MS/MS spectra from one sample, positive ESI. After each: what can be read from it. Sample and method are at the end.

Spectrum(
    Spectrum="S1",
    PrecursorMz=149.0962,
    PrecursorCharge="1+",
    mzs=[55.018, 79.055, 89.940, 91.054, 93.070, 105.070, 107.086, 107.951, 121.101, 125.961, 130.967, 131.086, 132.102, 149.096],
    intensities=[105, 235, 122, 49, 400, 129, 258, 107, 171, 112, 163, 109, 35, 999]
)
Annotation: The ion is C10H13O+. (p = 1.00). Observed at 2.6 min.
Peak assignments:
  149.096 = C10H13O+ (precursor)
  131.086 = C10H11+ loss of H2O
  121.101 = C9H13+ loss of CO
  107.086 = C8H11+ loss of C2H2O
  105.070 = C8H9+ loss of C2H4O
  93.070 = C7H9+ loss of C3H4O
  91.054 = C7H7+ loss of C3H6O
  79.055 = C6H7+ loss of C4H6O
  55.018 = C3H3O+ loss of C7H10

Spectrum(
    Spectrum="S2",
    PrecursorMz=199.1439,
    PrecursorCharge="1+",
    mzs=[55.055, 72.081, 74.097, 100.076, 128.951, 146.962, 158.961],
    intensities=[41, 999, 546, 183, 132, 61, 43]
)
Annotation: The ion is C10H19N2O2+. (p = 1.00). Observed at 2.6 min.
Possible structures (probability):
  3,6-Diisopropylpiperazine-2,5-dione, CC(C)C1NC(=O)C(C(C)C)NC1=O as [M+H]+: 0.18
  3-propan-2-yl-6-propylpiperazine-2,5-dione, CCCC1NC(=O)C(C(C)C)NC1=O as [M+H]+: 0.04
  Valylvaline, CC(C)C(N)C(=O)NC(C(=O)O)C(C)C as [M+H-H2O]+: 0.04
  something else: 0.74
Peak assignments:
  100.076 = C5H10NO+ loss of C5H9NO
  74.097 = C4H12N+ loss of C6H7NO2
  72.081 = C4H10N+ loss of C6H9NO2
  55.055 = C4H7+ loss of C6H12N2O2

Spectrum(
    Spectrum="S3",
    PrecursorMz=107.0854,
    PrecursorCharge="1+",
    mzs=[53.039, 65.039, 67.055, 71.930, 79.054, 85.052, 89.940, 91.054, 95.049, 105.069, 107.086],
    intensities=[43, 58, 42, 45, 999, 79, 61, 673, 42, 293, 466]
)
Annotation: The ion is C8H11+. (p = 1.00). Observed at 2.6 min.
Peak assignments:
  107.086 = C8H11+ (precursor)
  91.054 = C7H7+ loss of CH4
  79.054 = C6H7+ loss of C2H4
  67.055 = C5H7+ loss of C3H4
  65.039 = C5H5+ loss of C3H6
  53.039 = C4H5+ loss of C4H6

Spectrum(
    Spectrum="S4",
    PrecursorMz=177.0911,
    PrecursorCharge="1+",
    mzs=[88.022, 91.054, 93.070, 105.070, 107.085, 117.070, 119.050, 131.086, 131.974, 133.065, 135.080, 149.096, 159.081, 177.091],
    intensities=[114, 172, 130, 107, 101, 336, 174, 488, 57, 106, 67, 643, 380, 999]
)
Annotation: Ion C11H13O2+, likely [M+H]+ of C11H12O2; structure open. (p = 0.84). Observed at 2.6 min.
Possible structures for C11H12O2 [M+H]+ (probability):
  tetracyclo[6.3.0.02,6.05,9]undecane-3,11-dione, O=C1CC2C3CC(=O)C4C3CC2C14: 0.06
  2,3a,5,6,7,7a-hexahydro-1H-cyclopenta[a]pentalene-3,4-dione, O=C1CCC2=C1C1C(=O)CCC1C2: 0.04
  something else: 0.90
Peak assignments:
  177.091 = C11H13O2+ (precursor)
  159.081 = C11H11O+ loss of H2O
  149.096 = C10H13O+ loss of CO
  135.080 = C9H11O+ loss of C2H2O
  133.065 = C9H9O+ loss of C2H4O
  131.086 = C10H11+ loss of CH2O2
  119.050 = C8H7O+ loss of C3H6O
  117.070 = C9H9+ loss of C2H4O2
  107.085 = C8H11+ loss of C3H2O2
  105.070 = C8H9+ loss of C3H4O2
  93.070 = C7H9+ loss of C4H4O2
  91.054 = C7H7+ loss of C4H6O2

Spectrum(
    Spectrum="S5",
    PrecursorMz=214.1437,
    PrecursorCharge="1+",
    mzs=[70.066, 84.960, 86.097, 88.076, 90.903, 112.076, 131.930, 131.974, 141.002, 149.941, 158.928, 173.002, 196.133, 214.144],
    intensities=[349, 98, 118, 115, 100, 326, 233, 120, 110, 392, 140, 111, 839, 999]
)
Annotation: The ion is C11H20NO3+. (p = 0.99). Observed at 2.6 min.
Peak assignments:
  214.144 = C11H20NO3+ (precursor)
  196.133 = C11H18NO2+ loss of H2O
  112.076 = C6H10NO+ loss of C5H10O2
  88.076 = C4H10NO+ loss of C7H10O2
  86.097 = C5H12N+ loss of C6H8O3
  70.066 = C4H8N+ loss of C7H12O3

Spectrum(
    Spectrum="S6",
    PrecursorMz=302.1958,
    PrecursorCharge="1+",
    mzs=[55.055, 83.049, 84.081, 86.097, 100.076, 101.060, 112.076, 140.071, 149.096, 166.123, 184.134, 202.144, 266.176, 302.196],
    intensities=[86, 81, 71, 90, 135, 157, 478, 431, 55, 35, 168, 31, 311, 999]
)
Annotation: Ion C15H28NO5+, likely [M+H]+ of C15H27NO5; structure open. (p = 0.92). Observed at 2.6 min.
Peak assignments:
  302.196 = C15H28NO5+ (precursor)
  266.176 = C15H24NO3+ loss of 2 H2O
  202.144 = C10H20NO3+ loss of C5H8O2
  184.134 = C10H18NO2+ loss of C5H10O3
  166.123 = C10H16NO+ loss of C5H12O4
  149.096 = C10H13O+ loss of C5H15NO4
  140.071 = C7H10NO2+ loss of C8H18O3
  112.076 = C6H10NO+ loss of C9H18O4
  101.060 = C5H9O2+
  100.076 = C5H10NO+
  86.097 = C5H12N+
  84.081 = C5H10N+
  83.049 = C5H7O+
  55.055 = C4H7+

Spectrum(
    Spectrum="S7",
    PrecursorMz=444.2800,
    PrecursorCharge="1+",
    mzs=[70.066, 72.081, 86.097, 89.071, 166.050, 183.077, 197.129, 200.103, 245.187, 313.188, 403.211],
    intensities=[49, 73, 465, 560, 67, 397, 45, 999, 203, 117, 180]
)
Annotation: Ion C20H38N5O6+, likely [M+H]+ of C20H37N5O6; structure open. (p = 0.99). Observed at 2.6 min.
Possible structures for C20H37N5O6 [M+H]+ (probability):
  CC(C)CC(NC(=O)C(CC(C)C)NC(=O)C(CCC(N)=O)NC(=O)C(C)N)C(=O)O (in silico): 0.07
  CCC(C)C(NC(=O)C(CC(C)C)NC(=O)C(CCC(N)=O)NC(=O)C(C)N)C(=O)O (in silico): 0.03
  something else: 0.90
Peak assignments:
  313.188 = C14H25N4O4+ loss of C6H13NO2
  245.187 = C12H25N2O3+ loss of C8H13N3O3
  200.103 = C8H14N3O3+
  197.129 = C10H17N2O2+
  183.077 = C8H11N2O3+
  166.050 = C8H8NO3+
  89.071 = C3H9N2O+
  86.097 = C5H12N+
  72.081 = C4H10N+
  70.066 = C4H8N+

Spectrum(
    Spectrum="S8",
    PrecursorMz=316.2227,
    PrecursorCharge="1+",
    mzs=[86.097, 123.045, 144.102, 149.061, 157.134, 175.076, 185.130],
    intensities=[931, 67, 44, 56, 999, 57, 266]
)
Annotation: Ion C15H30N3O4+, likely [M+H]+ of C15H29N3O4; structure open. (p = 0.96). Observed at 2.7 min.
Possible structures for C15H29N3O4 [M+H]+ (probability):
  Ala-Ile-Ile, CCC(C)C(NC(=O)C(NC(=O)C(C)N)C(C)CC)C(=O)O: 0.08
  Ala-Ile-Leu, CCC(C)C(NC(=O)C(C)N)C(=O)NC(CC(C)C)C(=O)O: 0.06
  Ala-Leu-Ile, CCC(C)C(NC(=O)C(CC(C)C)NC(=O)C(C)N)C(=O)O: 0.05
  Ala-Leu-Leu, CC(C)CC(NC(=O)C(CC(C)C)NC(=O)C(C)N)C(=O)O: 0.03
  something else: 0.78
Peak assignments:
  185.130 = C9H17N2O2+ loss of C6H13NO2
  157.134 = C8H17N2O+ loss of C7H13NO3
  149.061 = C9H9O2+ loss of C6H21N3O2
  144.102 = C7H14NO2+ loss of C8H16N2O2
  123.045 = C7H7O2+ loss of C8H23N3O2
  86.097 = C5H12N+

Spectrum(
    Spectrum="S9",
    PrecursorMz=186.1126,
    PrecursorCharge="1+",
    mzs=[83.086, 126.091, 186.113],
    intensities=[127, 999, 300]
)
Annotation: The ion is C9H16NO3+. (p = 0.99). Observed at 2.7 min.
Peak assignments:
  186.113 = C9H16NO3+ (precursor)
  126.091 = C7H12NO+ loss of C2H4O2
  83.086 = C6H11+ loss of C3H5NO3

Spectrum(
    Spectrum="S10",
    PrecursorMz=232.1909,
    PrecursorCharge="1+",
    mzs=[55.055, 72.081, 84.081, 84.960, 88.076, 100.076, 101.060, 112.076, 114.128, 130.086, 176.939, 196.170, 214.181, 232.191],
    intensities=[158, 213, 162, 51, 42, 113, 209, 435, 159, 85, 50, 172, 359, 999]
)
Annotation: Ion C12H26NO3+, likely [M+H]+ of C12H25NO3; structure open. (p = 0.97). Observed at 2.7 min.
Peak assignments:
  232.191 = C12H26NO3+ (precursor)
  214.181 = C12H24NO2+ loss of H2O
  196.170 = C12H22NO+ loss of 2 H2O
  130.086 = C6H12NO2+ loss of C6H14O
  114.128 = C7H16N+ loss of C5H10O3
  112.076 = C6H10NO+ loss of C6H16O2
  101.060 = C5H9O2+ loss of C7H17NO
  100.076 = C5H10NO+ loss of C7H16O2
  88.076 = C4H10NO+ loss of C8H16O2
  84.081 = C5H10N+ loss of C7H16O3
  72.081 = C4H10N+ loss of C8H16O3
  55.055 = C4H7+ loss of C8H19NO3

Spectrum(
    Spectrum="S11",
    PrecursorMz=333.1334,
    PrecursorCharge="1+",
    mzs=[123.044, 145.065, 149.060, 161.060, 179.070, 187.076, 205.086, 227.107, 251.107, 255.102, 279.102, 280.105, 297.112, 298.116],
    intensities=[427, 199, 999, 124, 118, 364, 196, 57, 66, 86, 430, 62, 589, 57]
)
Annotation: The ion is C18H21O6+. (p = 1.00). Observed at 2.7 min.
Peak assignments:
  297.112 = C18H17O4+ loss of 2 H2O
  279.102 = C18H15O3+ loss of 3 H2O
  255.102 = C16H15O3+ loss of C2H6O3
  251.107 = C17H15O2+ loss of CH6O4
  227.107 = C15H15O2+ loss of C3H6O4
  205.086 = C12H13O3+ loss of C6H8O3
  187.076 = C12H11O2+ loss of C6H10O4
  179.070 = C10H11O3+ loss of C8H10O3
  161.060 = C10H9O2+ loss of C8H12O4
  149.060 = C9H9O2+ loss of C9H12O4
  145.065 = C10H9O+ loss of C8H12O5
  123.044 = C7H7O2+

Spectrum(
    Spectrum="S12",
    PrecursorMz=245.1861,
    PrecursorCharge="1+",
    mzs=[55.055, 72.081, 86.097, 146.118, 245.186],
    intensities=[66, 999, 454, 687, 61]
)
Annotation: Ion C12H25N2O3+, likely [M+H]+ of C12H24N2O3; structure open. Likely class: Carboxylic acids and derivatives. (p = 1.00). Observed at 2.7 min.
Peak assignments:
  245.186 = C12H25N2O3+ (precursor)
  146.118 = C7H16NO2+ loss of C5H9NO
  86.097 = C5H12N+ loss of C7H13NO3
  72.081 = C4H10N+ loss of C8H15NO3
  55.055 = C4H7+ loss of C8H18N2O3

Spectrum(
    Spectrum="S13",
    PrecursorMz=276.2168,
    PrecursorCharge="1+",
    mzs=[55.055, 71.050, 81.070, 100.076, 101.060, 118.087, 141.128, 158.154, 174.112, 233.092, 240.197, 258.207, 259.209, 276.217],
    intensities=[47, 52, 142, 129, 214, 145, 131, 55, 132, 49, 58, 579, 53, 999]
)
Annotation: Ion C14H30NO4+, likely [M+H]+ of C14H29NO4; structure open. (p = 0.83). Observed at 2.7 min.
Peak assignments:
  276.217 = C14H30NO4+ (precursor)
  258.207 = C14H28NO3+ loss of H2O
  240.197 = C14H26NO2+ loss of 2 H2O
  174.112 = C8H16NO3+ loss of C6H14O
  158.154 = C9H20NO+ loss of C5H10O3
  141.128 = C9H17O+ loss of C5H13NO3
  118.087 = C5H12NO2+ loss of C9H18O2
  101.060 = C5H9O2+ loss of C9H21NO2
  100.076 = C5H10NO+ loss of C9H20O3
  81.070 = C6H9+ loss of C8H21NO4
  71.050 = C4H7O+
  55.055 = C4H7+

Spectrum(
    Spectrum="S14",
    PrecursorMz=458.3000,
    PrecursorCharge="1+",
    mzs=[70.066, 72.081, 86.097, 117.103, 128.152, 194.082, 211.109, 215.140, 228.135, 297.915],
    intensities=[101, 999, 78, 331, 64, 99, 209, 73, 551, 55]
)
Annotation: Ion C21H40N5O6+, likely [M+H]+ of C21H39N5O6; structure open. (p = 0.98). Observed at 2.7 min.
Possible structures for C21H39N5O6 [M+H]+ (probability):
  CC(C)CC(NC(=O)C(NC(=O)C(CCC(N)=O)NC(=O)C(N)C(C)C)C(C)C)C(=O)O (in silico): 0.07
  CCC(C)C(NC(=O)C(NC(=O)C(CCC(N)=O)NC(=O)C(N)C(C)C)C(C)C)C(=O)O (in silico): 0.03
  something else: 0.90
Peak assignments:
  228.135 = C10H18N3O3+
  215.140 = C10H19N2O3+
  211.109 = C10H15N2O3+
  194.082 = C10H12NO3+
  117.103 = C5H13N2O+
  86.097 = C5H12N+
  72.081 = C4H10N+
  70.066 = C4H8N+

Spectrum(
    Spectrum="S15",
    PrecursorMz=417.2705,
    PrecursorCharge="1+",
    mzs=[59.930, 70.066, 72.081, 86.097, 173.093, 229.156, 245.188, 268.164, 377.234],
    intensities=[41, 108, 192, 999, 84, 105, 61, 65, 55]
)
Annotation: Ion C19H37N4O6+, likely [M+H]+ of C19H36N4O6; structure open. Likely class: Polypeptides. (p = 0.97). Observed at 2.7 min.
Possible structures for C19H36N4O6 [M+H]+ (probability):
  CCC(C)C(NC(=O)C(CC(C)C)NC(=O)C(NC(=O)C(C)N)C(C)O)C(=O)O (in silico): 0.07
  CCC(C)C(NC(=O)C(NC(=O)C(C)N)C(C)O)C(=O)NC(CC(C)C)C(=O)O (in silico): 0.04
  CCC(C)C(NC(=O)C(NC(=O)C(NC(=O)C(C)N)C(C)O)C(C)CC)C(=O)O (in silico): 0.03
  something else: 0.86
Peak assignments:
  173.093 = C7H13N2O3+
  86.097 = C5H12N+
  72.081 = C4H10N+
  70.066 = C4H8N+

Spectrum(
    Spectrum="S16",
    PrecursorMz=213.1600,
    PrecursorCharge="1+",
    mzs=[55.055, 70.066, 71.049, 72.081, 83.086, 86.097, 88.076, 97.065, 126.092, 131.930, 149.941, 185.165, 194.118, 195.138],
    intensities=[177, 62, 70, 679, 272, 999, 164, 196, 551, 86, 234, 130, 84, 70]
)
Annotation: The ion is C11H21N2O2+. (p = 1.00). Observed at 2.8 min.
Peak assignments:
  185.165 = C10H21N2O+ loss of CO
  126.092 = C7H12NO+ loss of C4H9NO
  97.065 = C6H9O+ loss of C5H12N2O
  88.076 = C4H10NO+ loss of C7H11NO
  86.097 = C5H12N+ loss of C6H9NO2
  83.086 = C6H11+ loss of C5H10N2O2
  72.081 = C4H10N+ loss of C7H11NO2
  71.049 = C4H7O+ loss of C7H14N2O
  70.066 = C4H8N+ loss of C7H13NO2
  55.055 = C4H7+ loss of C7H14N2O2

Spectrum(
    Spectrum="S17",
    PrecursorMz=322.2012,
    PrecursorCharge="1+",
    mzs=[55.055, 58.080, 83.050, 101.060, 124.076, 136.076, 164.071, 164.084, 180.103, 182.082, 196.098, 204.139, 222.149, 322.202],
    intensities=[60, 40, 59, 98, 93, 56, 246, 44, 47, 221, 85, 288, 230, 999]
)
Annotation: The ion is C18H28NO4+. (p = 0.98). Observed at 2.8 min.
Peak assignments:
  322.202 = C18H28NO4+ (precursor)
  222.149 = C13H20NO2+ loss of C5H8O2
  204.139 = C13H18NO+ loss of C5H10O3
  196.098 = C10H14NO3+ loss of C8H14O
  182.082 = C9H12NO3+ loss of C9H16O
  180.103 = C10H14NO2+ loss of C8H14O2
  164.084 = C10H12O2+•
  164.071 = C9H10NO2+ loss of C9H18O2
  136.076 = C8H10NO+ loss of C10H18O3
  124.076 = C7H10NO+ loss of C11H18O3
  101.060 = C5H9O2+
  83.050 = C5H7O+
  55.055 = C4H7+

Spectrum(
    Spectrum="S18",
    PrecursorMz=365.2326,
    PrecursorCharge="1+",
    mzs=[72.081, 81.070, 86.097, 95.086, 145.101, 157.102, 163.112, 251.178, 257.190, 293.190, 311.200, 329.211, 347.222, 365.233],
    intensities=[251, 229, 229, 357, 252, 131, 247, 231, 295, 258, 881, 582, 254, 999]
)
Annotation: Formula only (level 4): ion C21H33O5+; adduct uncertain. Observed at 2.8 min.
Peak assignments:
  365.233 = C21H33O5+ (precursor)
  347.222 = C21H31O4+ loss of H2O
  329.211 = C21H29O3+ loss of 2 H2O
  311.200 = C21H27O2+ loss of 3 H2O
  293.190 = C21H25O+ loss of H8O4
  257.190 = C18H25O+ loss of C3H8O4
  163.112 = C11H15O+
  157.102 = C12H13+
  145.101 = C11H13+
  95.086 = C7H11+
  81.070 = C6H9+

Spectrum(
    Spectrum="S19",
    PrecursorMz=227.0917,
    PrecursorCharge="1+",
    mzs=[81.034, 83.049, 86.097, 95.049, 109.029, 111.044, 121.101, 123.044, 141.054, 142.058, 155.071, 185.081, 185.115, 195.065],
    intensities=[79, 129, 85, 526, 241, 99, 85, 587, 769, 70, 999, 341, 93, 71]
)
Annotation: The ion is C11H15O5+. (p = 0.98). Observed at 2.8 min.
Peak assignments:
  195.065 = C10H11O4+ loss of CH4O
  185.081 = C9H13O4+ loss of C2H2O
  155.071 = C8H11O3+ loss of C3H4O2
  141.054 = C7H9O3+ loss of C4H6O2
  123.044 = C7H7O2+ loss of C4H8O3
  121.101 = C9H13+ loss of C2H2O5
  111.044 = C6H7O2+ loss of C5H8O3
  109.029 = C6H5O2+ loss of C5H10O3
  95.049 = C6H7O+ loss of C5H8O4
  83.049 = C5H7O+ loss of C6H8O4
  81.034 = C5H5O+ loss of C6H10O4

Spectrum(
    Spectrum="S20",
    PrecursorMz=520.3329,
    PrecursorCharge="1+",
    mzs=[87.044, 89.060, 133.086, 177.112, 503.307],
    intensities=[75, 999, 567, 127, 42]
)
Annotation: Level 2: undecaethylene glycol | C22H46O12 | [M+NH4]+ | OCCOCCOCCOCCOCCOCCOCCOCCOCCOCCOCCO. Belongs to Organic oxygen compounds / Organooxygen compounds. Observed at 2.9 min.
Peak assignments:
  503.307 = C22H47O12+ loss of NH3
  177.112 = C8H17O4+
  133.086 = C6H13O3+
  89.060 = C4H9O2+
  87.044 = C4H7O2+

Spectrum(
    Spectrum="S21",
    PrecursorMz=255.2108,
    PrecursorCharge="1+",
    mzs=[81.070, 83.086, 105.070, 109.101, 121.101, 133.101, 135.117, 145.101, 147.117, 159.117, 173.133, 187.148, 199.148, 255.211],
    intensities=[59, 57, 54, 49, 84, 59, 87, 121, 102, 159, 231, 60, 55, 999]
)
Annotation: The ion is C19H27+. Likely class: Steroids and steroid derivatives. (p = 1.00). Observed at 2.9 min.
Peak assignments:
  255.211 = C19H27+ (precursor)
  199.148 = C15H19+ loss of C4H8
  187.148 = C14H19+ loss of C5H8
  173.133 = C13H17+ loss of C6H10
  159.117 = C12H15+ loss of C7H12
  147.117 = C11H15+ loss of C8H12
  145.101 = C11H13+ loss of C8H14
  135.117 = C10H15+ loss of C9H12
  133.101 = C10H13+ loss of C9H14
  121.101 = C9H13+ loss of C10H14
  109.101 = C8H13+ loss of C11H14
  105.070 = C8H9+ loss of C11H18
  83.086 = C6H11+ loss of C13H16
  81.070 = C6H9+ loss of C13H18

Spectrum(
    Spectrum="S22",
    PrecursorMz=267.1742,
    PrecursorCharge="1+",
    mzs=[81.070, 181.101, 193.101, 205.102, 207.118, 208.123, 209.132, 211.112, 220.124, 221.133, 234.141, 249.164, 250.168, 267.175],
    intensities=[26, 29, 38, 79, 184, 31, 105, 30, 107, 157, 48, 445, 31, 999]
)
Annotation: The ion is C19H23O+. (p = 0.99). Observed at 2.9 min.
Peak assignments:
  267.175 = C19H23O+ (precursor)
  249.164 = C19H21+ loss of H2O
  234.141 = C18H18+•
  221.133 = C17H17+ loss of C2H6O
  220.124 = C17H16+•
  211.112 = C15H15O+ loss of C4H8
  209.132 = C16H17+ loss of C3H6O
  207.118 = C16H15+ loss of C3H8O
  205.102 = C16H13+ loss of C3H10O
  193.101 = C15H13+ loss of C4H10O
  181.101 = C14H13+ loss of C5H10O
  81.070 = C6H9+ loss of C13H14O

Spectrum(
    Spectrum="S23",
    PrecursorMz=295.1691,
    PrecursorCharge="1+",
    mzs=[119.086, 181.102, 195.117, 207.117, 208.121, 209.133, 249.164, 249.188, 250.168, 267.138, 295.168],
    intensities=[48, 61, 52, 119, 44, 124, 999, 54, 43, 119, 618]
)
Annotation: The ion is C20H23O2+. (p = 1.00). Observed at 2.9 min.
Peak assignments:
  295.168 = C20H23O2+ (precursor)
  267.138 = C18H19O2+ loss of C2H4
  249.164 = C19H21+ loss of CH2O2
  209.133 = C16H17+ loss of C4H6O2
  207.117 = C16H15+ loss of C4H8O2
  195.117 = C15H15+ loss of C5H8O2
  181.102 = C14H13+ loss of C6H10O2
  119.086 = C9H11+ loss of C11H12O2

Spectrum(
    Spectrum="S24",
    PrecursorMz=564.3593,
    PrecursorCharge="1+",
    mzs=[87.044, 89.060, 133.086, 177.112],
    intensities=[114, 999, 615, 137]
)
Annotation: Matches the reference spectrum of dodecaethylene glycol. Formula C24H50O13, ion [M+NH4]+, structure OCCOCCOCCOCCOCCOCCOCCOCCOCCOCCOCCOCCO. Stereochemistry is not determined. Compound class: Organic oxygen compounds / Organooxygen compounds. Observed at 3.0 min.
Peak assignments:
  177.112 = C8H17O4+
  133.086 = C6H13O3+
  89.060 = C4H9O2+
  87.044 = C4H7O2+

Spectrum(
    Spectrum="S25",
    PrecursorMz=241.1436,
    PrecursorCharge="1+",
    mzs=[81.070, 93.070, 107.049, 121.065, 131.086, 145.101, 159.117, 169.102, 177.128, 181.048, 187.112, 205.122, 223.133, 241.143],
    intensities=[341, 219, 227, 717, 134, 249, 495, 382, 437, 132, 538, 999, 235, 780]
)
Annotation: Ion C13H21O4+, likely [M+H]+ of C13H20O4; structure open. (p = 0.79). Observed at 3.0 min.
Peak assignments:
  241.143 = C13H21O4+ (precursor)
  223.133 = C13H19O3+ loss of H2O
  205.122 = C13H17O2+ loss of 2 H2O
  187.112 = C13H15O+ loss of 3 H2O
  177.128 = C12H17O+ loss of CH2O2 + H2O
  169.102 = C13H13+ loss of H8O4
  159.117 = C12H15+ loss of CH6O4
  145.101 = C11H13+ loss of C2H8O4
  131.086 = C10H11+ loss of C3H10O4
  121.065 = C8H9O+ loss of C5H12O3
  107.049 = C7H7O+ loss of C6H14O3
  93.070 = C7H9+ loss of C6H12O4
  81.070 = C6H9+ loss of C7H12O4

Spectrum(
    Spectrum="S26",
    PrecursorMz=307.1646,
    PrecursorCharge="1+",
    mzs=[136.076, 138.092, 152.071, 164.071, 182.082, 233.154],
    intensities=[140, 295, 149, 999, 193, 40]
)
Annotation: The ion is C16H23N2O4+. (p = 0.99). Observed at 3.0 min.
Peak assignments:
  233.154 = C15H21O2+ loss of CH2N2O2
  182.082 = C9H12NO3+ loss of C7H11NO
  164.071 = C9H10NO2+ loss of C7H13NO2
  152.071 = C8H10NO2+ loss of C8H13NO2
  138.092 = C8H12NO+ loss of C8H11NO3
  136.076 = C8H10NO+ loss of C8H13NO3

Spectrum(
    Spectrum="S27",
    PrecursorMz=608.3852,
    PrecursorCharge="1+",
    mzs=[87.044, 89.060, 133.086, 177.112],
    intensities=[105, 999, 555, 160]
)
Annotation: Tentative: HO-PEG13-OH (C26H54O14, [M+NH4]+), OCCOCCOCCOCCOCCOCCOCCOCCOCCOCCOCCOCCOCCO, or a close isomer. Observed at 3.0 min.
Peak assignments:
  177.112 = C8H17O4+
  133.086 = C6H13O3+
  89.060 = C4H9O2+
  87.044 = C4H7O2+

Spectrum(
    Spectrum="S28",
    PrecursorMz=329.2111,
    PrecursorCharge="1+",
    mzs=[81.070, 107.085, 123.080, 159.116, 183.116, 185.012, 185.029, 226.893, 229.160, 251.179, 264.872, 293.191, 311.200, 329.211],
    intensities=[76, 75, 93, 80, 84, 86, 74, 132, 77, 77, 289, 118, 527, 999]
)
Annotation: The ion is C21H29O3+. Likely class: Steroids and steroid derivatives. (p = 0.98). Observed at 3.0 min.
Possible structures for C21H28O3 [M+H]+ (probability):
  Nomegestrol, CC(=O)C1(O)CCC2C3C=C(C)C4=CC(=O)CCC4C3CCC21C: 0.22
  CC12CCC3C(CCC4=C(CC=O)C(=O)CCC43C)C1CCC2=O: 0.06
  CC(=O)C1=CCC2C3CC=C4CC(O)CCC4(C)C3CC(=O)C12C: 0.05
  something else: 0.67
Peak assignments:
  329.211 = C21H29O3+ (precursor)
  311.200 = C21H27O2+ loss of H2O
  293.191 = C21H25O+ loss of 2 H2O
  251.179 = C19H23+ loss of C2H6O3
  183.116 = C14H15+ loss of C7H14O3
  159.116 = C12H15+ loss of C9H14O3
  123.080 = C8H11O+
  107.085 = C8H11+
  81.070 = C6H9+

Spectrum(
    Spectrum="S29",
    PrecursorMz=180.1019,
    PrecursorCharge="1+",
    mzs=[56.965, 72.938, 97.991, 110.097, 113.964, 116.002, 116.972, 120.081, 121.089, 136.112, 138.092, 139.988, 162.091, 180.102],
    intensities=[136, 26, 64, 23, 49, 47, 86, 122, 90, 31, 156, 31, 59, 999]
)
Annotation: The ion is C10H14NO2+. May be an in-source fragment. (p = 0.99). Observed at 3.0 min.
Peak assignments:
  180.102 = C10H14NO2+ (precursor)
  162.091 = C10H12NO+ loss of H2O
  138.092 = C8H12NO+ loss of C2H2O
  136.112 = C9H14N+ loss of CO2
  121.089 = C8H11N+•
  120.081 = C8H10N+ loss of C2H4O2
  110.097 = C7H12N+ loss of C3H2O2

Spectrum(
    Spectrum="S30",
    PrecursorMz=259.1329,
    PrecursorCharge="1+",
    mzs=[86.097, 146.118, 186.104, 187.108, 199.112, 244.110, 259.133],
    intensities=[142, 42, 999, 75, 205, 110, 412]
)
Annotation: Level 4: C16H19O3+. Observed at 3.1 min.
Peak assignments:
  259.133 = C16H19O3+ (precursor)
  244.110 = C15H16O3+•
  199.112 = C14H15O+ loss of C2H4O2
  186.104 = C13H14O+•

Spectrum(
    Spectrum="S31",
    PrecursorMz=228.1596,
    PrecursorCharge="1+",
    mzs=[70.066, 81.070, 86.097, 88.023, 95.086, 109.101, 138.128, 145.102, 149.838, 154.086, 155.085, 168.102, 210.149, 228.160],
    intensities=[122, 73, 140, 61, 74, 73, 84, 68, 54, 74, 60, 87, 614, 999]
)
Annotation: The ion is C12H22NO3+. (p = 0.99). Observed at 3.1 min.
Peak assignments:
  228.160 = C12H22NO3+ (precursor)
  210.149 = C12H20NO2+ loss of H2O
  168.102 = C9H14NO2+ loss of C3H8O
  154.086 = C8H12NO2+ loss of C4H10O
  145.102 = C11H13+ loss of CH9NO3
  138.128 = C9H16N+ loss of C3H6O3
  109.101 = C8H13+ loss of C4H9NO3
  95.086 = C7H11+ loss of C5H11NO3
  86.097 = C5H12N+ loss of C7H10O3
  81.070 = C6H9+ loss of C6H13NO3
  70.066 = C4H8N+ loss of C8H14O3

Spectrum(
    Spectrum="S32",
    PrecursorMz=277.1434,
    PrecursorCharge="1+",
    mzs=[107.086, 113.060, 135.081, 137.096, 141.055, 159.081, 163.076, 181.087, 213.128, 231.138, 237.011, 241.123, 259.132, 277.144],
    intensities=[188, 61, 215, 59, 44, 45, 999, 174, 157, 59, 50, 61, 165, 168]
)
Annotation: The ion is C16H21O4+. (p = 1.00). Observed at 3.1 min.
Peak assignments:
  277.144 = C16H21O4+ (precursor)
  259.132 = C16H19O3+ loss of H2O
  241.123 = C16H17O2+ loss of 2 H2O
  231.138 = C15H19O2+ loss of CH2O2
  213.128 = C15H17O+ loss of CH2O2 + H2O
  181.087 = C10H13O3+ loss of C6H8O
  163.076 = C10H11O2+ loss of C6H10O2
  159.081 = C11H11O+ loss of C5H10O3
  141.055 = C7H9O3+ loss of C9H12O
  137.096 = C9H13O+ loss of C7H8O3
  135.081 = C9H11O+ loss of C7H10O3
  113.060 = C6H9O2+ loss of C10H12O2
  107.086 = C8H11+ loss of C8H10O4

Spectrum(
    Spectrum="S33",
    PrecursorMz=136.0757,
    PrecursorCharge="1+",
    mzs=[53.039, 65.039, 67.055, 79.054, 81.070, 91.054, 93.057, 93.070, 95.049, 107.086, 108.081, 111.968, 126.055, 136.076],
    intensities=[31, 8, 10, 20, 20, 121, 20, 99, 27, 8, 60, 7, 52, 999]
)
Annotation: The ion is C8H10NO+. (p = 1.00). Observed at 3.1 min.
Peak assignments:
  136.076 = C8H10NO+ (precursor)
  108.081 = C7H10N+ loss of CO
  95.049 = C6H7O+ loss of C2H3N
  93.070 = C7H9+ loss of HNCO
  91.054 = C7H7+ loss of CH3NO
  81.070 = C6H9+ loss of C2HNO
  79.054 = C6H7+ loss of C2H3NO
  67.055 = C5H7+ loss of C3H3NO
  65.039 = C5H5+ loss of C3H5NO
  53.039 = C4H5+ loss of C4H5NO

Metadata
Sample origin: Rattus norvegicus
Instrument: Q Exactive
Preparation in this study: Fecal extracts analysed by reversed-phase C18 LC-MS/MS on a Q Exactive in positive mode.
Sample metadata: setting: normal light-dark cycle; material: feces; treatment: prebiotic diet
Study: ONR Primary - Rat - fecal
Repository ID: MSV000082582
